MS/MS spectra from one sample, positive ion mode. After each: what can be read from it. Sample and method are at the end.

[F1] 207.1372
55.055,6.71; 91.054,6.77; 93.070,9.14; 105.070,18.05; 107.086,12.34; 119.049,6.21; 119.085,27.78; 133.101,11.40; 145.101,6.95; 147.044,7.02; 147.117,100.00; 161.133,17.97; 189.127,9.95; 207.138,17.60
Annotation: Ion formula C13H19O2+; adduct and structure open. Estimated probability 1.00. Retention 4.5 min.

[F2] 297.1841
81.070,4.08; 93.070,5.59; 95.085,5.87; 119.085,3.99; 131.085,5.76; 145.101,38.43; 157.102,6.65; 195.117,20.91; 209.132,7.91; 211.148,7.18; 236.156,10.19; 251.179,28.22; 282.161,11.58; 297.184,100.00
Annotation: Ion formula C20H25O2+; adduct and structure open. Class: Prenol lipids. Estimated probability 1.00. Retention 4.6 min.

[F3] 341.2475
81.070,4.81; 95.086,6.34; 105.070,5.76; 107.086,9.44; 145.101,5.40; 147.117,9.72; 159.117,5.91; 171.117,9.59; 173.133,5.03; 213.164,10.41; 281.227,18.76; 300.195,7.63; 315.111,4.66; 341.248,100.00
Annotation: Ion formula C23H33O2+; adduct and structure open. Estimated probability 0.98. Retention 4.6 min.
Possible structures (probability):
  C=CC1=CCC2C3CC=C4CC(OC(C)=O)CCC4(C)C3CCC12C as [M+H]+ 0.07
  C#CC1(OC(C)=O)CCC2C3CCC4CC=CCC4(C)C3CCC21C as [M+H]+ 0.05
  CC(=O)OC1CCC2(C)C(CC=C3C2CCC2(C)C(C(C)=O)CCC32)C1 as [M+H-H2O]+ 0.03
  something else 0.85

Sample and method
Species: Mus musculus
Acquired on: Q Exactive
Preparation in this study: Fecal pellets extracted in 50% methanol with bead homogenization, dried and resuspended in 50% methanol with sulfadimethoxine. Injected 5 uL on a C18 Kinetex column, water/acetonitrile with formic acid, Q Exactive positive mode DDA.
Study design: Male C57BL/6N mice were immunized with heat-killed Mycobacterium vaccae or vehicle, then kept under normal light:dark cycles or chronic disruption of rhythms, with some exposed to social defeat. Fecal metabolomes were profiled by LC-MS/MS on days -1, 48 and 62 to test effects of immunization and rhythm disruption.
Strain: C57BL/6N
Treatment: vehicle (borate-buffered saline)
Latitude and longitude as deposited: 40.10 N, 107.25 W
Material: feces
Social defeat: SD
Time: day 48
Method: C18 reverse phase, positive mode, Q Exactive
Setting: normal light:dark cycle
Dataset: ONR Primary - Stool
MassIVE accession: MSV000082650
